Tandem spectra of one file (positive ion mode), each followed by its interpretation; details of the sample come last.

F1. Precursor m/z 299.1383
strong (>30%): 299.1389 [C17H19N2O3+ (precursor)]
medium (5-30%): 197.1073 [C13H13N2+ (C4H6O3 lost)] 211.1229 [C14H15N2+ (C3H4O3 lost)] 212.1303 [C14H16N2+•] 225.1022 [C14H13N2O+ (C3H6O2 lost)] 239.1179 [C15H15N2O+ (C2H4O2 lost)] 240.1255 [C15H16N2O+•] 271.1441 [C16H19N2O2+ (CO lost)]
weak (<5%): 55.0546 [C4H7+] 57.0702 [C4H9+] 67.0544 [C5H7+] 69.0700 [C5H9+] 81.0699 [C6H9+] 83.0855 [C6H11+] 93.0698 [C7H9+] 95.0856 [C7H11+] 97.1012 [C7H13+] 109.1013 [C8H13+ (C9H6N2O3 lost)] 120.0808 [C8H10N+ (C9H9NO3 lost)] 183.0913 [C12H11N2+ (C5H8O3 lost)] 194.0966 [C14H12N+ (C3H7NO3 lost)] 195.1050 198.1151 [C13H14N2+•] 210.0780 211.0878 212.1077 [C14H14NO+ (C3H5NO2 lost)] 222.0916 [C15H12NO+ (C2H7NO2 lost)] 224.0941 [C14H12N2O+•] 226.1100 [C14H14N2O+•] 253.1341 [C16H17N2O+ (CH2O2 lost)] 254.1180 [C16H16NO2+ (CH3NO lost)] 255.1125 [C15H15N2O2+ (C2H4O lost)] 256.1198 257.1284 [C15H17N2O2+ (C2H2O lost)] 283.1075 [C16H15N2O3+ (CH4 lost)] 284.1158 [C16H16N2O3+•]
Annotation: Composition C17H19N2O3+; not identified further. Confidence 0.99. Elutes at 198 s.

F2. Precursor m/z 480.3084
strong (>30%): 86.0964 [C5H12N+] 104.1070 [C5H14NO+] 124.9998 [C2H6O4P+] 184.0734 [C5H15NO4P+] 339.2892 [C21H39O3+ (C2H8NO4P lost)]
medium (5-30%): 55.0546 [C4H7+] 60.0810 [C3H10N+] 62.0603 [C2H8NO+] 67.0543 [C5H7+] 69.0700 [C5H9+] 71.0730 81.0699 [C6H9+] 83.0855 [C6H11+] 95.0855 [C7H11+] 98.9842 [H4O4P+] 126.0219 181.0260 [C5H10O5P+] 240.0995 [C8H19NO5P+] 462.2632
weak (<5%): 56.0498 57.0338 57.0702 79.0543 93.0699 97.1011 105.0699 107.0855 109.1011 119.0855 121.1011 155.0102 209.1323 308.2944 319.2420 337.2525
Annotation: Composition C23H47NO7P+; not identified further. Confidence 1.00. Elutes at 177 s.

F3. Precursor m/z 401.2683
strong (>30%): 151.0754 [C9H11O2+] 191.1067 [C12H15O2+]
medium (5-30%): 67.0544 [C5H7+] 69.0700 [C5H9+] 72.0809 81.0699 [C6H9+] 86.0965 93.0700 [C7H9+] 95.0856 [C7H11+] 105.0700 [C8H9+] 107.0856 [C8H11+] 109.1013 [C8H13+] 121.1012 [C9H13+] 123.0805 [C8H11O+] 135.1169 [C10H15+] 137.0598 [C8H9O2+] 177.0911 [C11H13O2+] 205.1224 [C13H17O2+ (C12H20O2 lost)] 401.2675 [C25H37O4+ (precursor)]
weak (<5%): 55.0546 [C4H7+] 91.0541 119.0856 [C9H11+] 123.1168 133.1013 [C10H13+] 135.0806 [C9H11O+] 145.1012 147.1169 149.1325 159.1169 163.0753 [C10H11O2+] 163.1117 189.0911 203.1067 263.2005 [C17H27O2+ (C8H10O2 lost)] 383.2558 383.3329
Annotation: Composition C25H37O4+; not identified further. Confidence 1.00. Elutes at 182 s.

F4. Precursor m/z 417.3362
strong (>30%): 137.0598 [C8H9O2+]
medium (5-30%): 81.0700 [C6H9+] 95.0856 [C7H11+] 109.0649 [C7H9O+] 109.1013 [C8H13+] 399.3259 [C27H43O2+ (H2O lost)] 417.3366 [C27H45O3+ (precursor)]
weak (<5%): 55.0546 67.0544 69.0700 70.0653 72.0809 79.0543 86.0963 93.0698 105.0701 107.0856 119.0858 121.1013 123.0443 123.1170 151.0755 163.0758 165.0911 167.0705 [C9H11O3+] 177.0912 [C11H13O2+] 191.1068 381.3146
Annotation: Composition C27H45O3+; not identified further. Confidence 0.99. Elutes at 187 s.

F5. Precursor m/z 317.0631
strong (>30%): 98.9842 [H4O4P+] 109.0285 [C6H5O2+] 207.0054 [C6H8O6P+ (C3H10O4 lost)]
medium (5-30%): 57.0338 [C3H5O+] 69.0336 [C4H5O+] 81.0336 [C5H5O+] 85.0285 [C4H5O2+] 97.0285 [C5H5O2+] 127.0390 [C6H7O3+ (C3H11O7P lost)] 171.0053 [C3H8O6P+ (C6H10O4 lost)] 173.0210 [C3H10O6P+ (C6H8O4 lost)] 243.0266 [C6H12O8P+ (C3H6O2 lost)] 281.0422 [C9H14O8P+ (2 H2O lost)] 317.0635 [C9H18O10P+ (precursor)]
weak (<5%): 53.0389 81.0699 99.0441 101.0233 140.9947 155.0104 [C3H8O5P+ (C6H10O5 lost)] 183.0054 [C4H8O6P+ (C5H10O4 lost)] 225.0156 245.0422
Annotation: Composition C9H18O10P+; not identified further. Confidence 1.00. Elutes at 185 s.

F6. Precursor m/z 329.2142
strong (>30%): 55.0182 [C3H3O+] 89.0056 [C3H5OS+] 143.0162 [C6H7O2S+ (C12H26O lost)]
medium (5-30%): 57.0702 [C4H9+] 115.0213 [C5H7OS+]
weak (<5%): 55.0546 67.0544 69.0700 70.0652 71.0856 73.0285 [C3H5O2+] 79.0543 81.0699 [C6H9+] 86.0964 87.0263 91.0543 93.0699 95.0856 107.0857 109.1012 120.0809 121.1011 293.2118
Annotation: Composition C18H33O3S+; not identified further. Another ion of the same compound would help confirm this. Confidence 0.95. Elutes at 190 s.

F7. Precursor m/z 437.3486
strong (>30%): 70.0652 [C4H8N+] 437.3484 [C24H45N4O3+ (precursor)]
medium (5-30%): 60.0559 67.0543 [C5H7+] 72.0808 [C4H10N+] 81.0699 [C6H9+] 95.0855 [C7H11+] 112.0868 [C5H10N3+] 115.0865 [C5H11N2O+] 116.0705 [C5H10NO2+] 130.0974 [C5H12N3O+] 158.0923 [C6H12N3O2+] 175.1190 [C6H15N4O2+]
weak (<5%): 55.0545 [C4H7+] 69.0700 [C5H9+] 71.0491 [C4H7O+] 79.0542 [C6H7+] 83.0855 91.0542 [C7H7+] 93.0699 [C7H9+] 95.0604 97.0760 [C5H9N2+] 105.0699 [C8H9+] 107.0854 [C8H11+] 109.1011 [C8H13+] 113.0710 114.1026 [C5H12N3+] 119.0855 [C9H11+] 121.1011 123.1167 133.1014 135.1169 149.0960 377.3152 378.2997 [C23H40NO3+ (CH5N3 lost)] 420.3220 [C24H42N3O3+ (NH3 lost)]
Annotation: C24H45N4O3+; most likely C24H44N4O3 as [M+H]+. No structure assigned. Confidence 0.98. Elutes at 170 s.

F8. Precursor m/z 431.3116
strong (>30%): 60.0447 [C2H6NO+] 81.0700 [C6H9+] 86.0965 [C5H12N+] 106.0499 [C3H8NO3+] 116.0342 [C4H6NO3+] 145.0608 [C5H9N2O3+] 298.2740 [C18H36NO2+ (C4H7NO4 lost)] 326.2690 [C19H36NO3+ (C3H7NO3 lost)] 413.3015 [C22H41N2O5+ (H2O lost)]
medium (5-30%): 55.0546 [C4H7+] 57.0702 [C4H9+] 67.0544 [C5H7+] 69.0700 [C5H9+] 70.0289 [C3H4NO+] 70.0653 [C4H8N+] 72.0809 [C4H10N+] 79.0543 [C6H7+] 83.0855 [C6H11+] 88.0393 [C3H6NO2+] 93.0699 [C7H9+] 95.0856 [C7H11+] 97.0649 [C6H9O+] 97.1013 [C7H13+] 105.0698 [C8H9+] 107.0856 [C8H11+] 109.1012 [C8H13+] 119.0855 [C9H11+] 121.1012 [C9H13+] 133.1012 [C10H13+] 135.1168 [C10H15+] 145.1009 [C11H13+] 151.0754 [C9H11O2+] 163.0714 [C5H11N2O4+] 280.2635 [C18H34NO+ (C4H9NO5 lost)] 395.2920 [C22H39N2O4+ (2 H2O lost)] 431.3174
Annotation: C22H43N2O6+; most likely C22H42N2O6 as [M+H]+. No structure assigned. Class: Carboxylic acids and derivatives. Confidence 0.97. Elutes at 177 s.

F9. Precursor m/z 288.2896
strong (>30%): 72.0809 288.2899 [C17H38NO2+ (precursor)]
medium (5-30%): 57.0702 [C4H9+] 70.0653 71.0856 [C5H11+] 86.0965 88.0758 106.0863 113.0598 129.1023 132.1021 143.1180 157.0972
weak (<5%): 55.0547 [C4H7+] 69.0335 69.0701 [C5H9+] 84.0808 85.1013 [C6H13+] 95.0856 102.0915 114.0632 118.0862 171.1128 189.1238 270.2794 [C17H36NO+ (H2O lost)]
Annotation: Composition C17H38NO2+; not identified further. Confidence 1.00. Elutes at 197 s.

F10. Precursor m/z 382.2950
strong (>30%): 74.0601 [C3H8NO+] 102.0550 [C4H8NO2+] 120.0656 [C4H10NO3+]
medium (5-30%): 56.0498 [C3H6N+] 59.0494 [C3H7O+] 67.0544 [C5H7+] 69.0700 [C5H9+] 72.0809 [C4H10N+] 81.0700 [C6H9+] 93.0699 [C7H9+] 95.0856 [C7H11+]
weak (<5%): 55.0546 [C4H7+] 57.0337 57.0702 70.0652 79.0543 83.0857 84.0445 [C4H6NO+] 86.0964 91.0542 [C7H7+] 105.0701 107.0854 109.1014 [C8H13+] 110.0714 119.0856 121.1012 131.0706 133.1013 161.1327 182.0496 364.3003
Annotation: Composition C22H40NO4+; not identified further. Confidence 1.00. Elutes at 184 s.

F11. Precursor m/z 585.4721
strong (>30%): 59.0495 [C3H7O+] 67.0544 [C5H7+] 69.0701 [C5H9+] 81.0700 [C6H9+] 93.0700 [C7H9+] 95.0856 [C7H11+] 109.1013 [C8H13+] 121.1012 [C9H13+] 279.2320 [C18H31O2+] 297.2426 [C18H33O3+]
medium (5-30%): 55.0546 [C4H7+] 57.0338 [C3H5O+] 70.0652 79.0544 [C6H7+] 83.0856 [C6H11+] 86.0965 91.0543 [C7H7+] 97.0649 [C6H9O+] 97.1014 [C7H13+] 105.0701 [C8H9+] 107.0856 [C8H11+] 117.0911 [C6H13O2+] 119.0856 [C9H11+] 123.1169 [C9H15+] 131.0857 [C10H11+] 133.1014 [C10H13+] 135.1169 [C10H15+] 145.1011 [C11H13+] 147.1170 [C11H15+] 161.1325 [C12H17+] 243.2110 [C18H27+] 253.2165 [C16H29O2+] 261.2217 [C18H29O+] 299.1394 315.2542 567.4636 [C34H63O6+ (H2O lost)]
Annotation: Ion C34H65O7+; neutral C34H64O7, RDBE 3; structure open. Elutes at 185 s.

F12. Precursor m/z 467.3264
strong (>30%): 146.0601 [C9H8NO+] 159.0917 [C10H11N2+] 188.0707 [C11H10NO2+] 205.0972 [C11H13N2O2+]
medium (5-30%): 67.0544 [C5H7+] 81.0699 [C6H9+] 95.0856 [C7H11+] 118.0651 [C8H8N+] 130.0652 [C9H8N+] 132.0809 [C9H10N+] 144.0808 [C10H10N+] 170.0600 [C11H8NO+] 421.3215 [C28H41N2O+ (CH2O2 lost)] 467.3266 [C29H43N2O3+ (precursor)]
weak (<5%): 55.0546 69.0700 70.0652 79.0542 84.0807 85.0285 86.0965 91.0542 93.0700 98.9842 105.0700 107.0858 109.1013 133.1013 142.0653 155.0105 187.0871 295.3189 313.2739 343.1646 449.3196
Annotation: C29H43N2O3+; most likely C29H42N2O3 as [M+H]+. No structure assigned. Confidence 0.97. Elutes at 190 s.

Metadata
Source: Mus musculus
Instrument: Q Exactive
Preparation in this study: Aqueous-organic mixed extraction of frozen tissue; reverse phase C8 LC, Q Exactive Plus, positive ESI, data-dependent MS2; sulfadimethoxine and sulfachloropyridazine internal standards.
Sample metadata: method: reverse phase C8, positive ESI, Q Exactive Plus, ddMS2; treatment: Trypanosoma cruzi infection; material: colon contents; time: 89 days post infection
Study: Mice GIMap Large-Intestine Positive
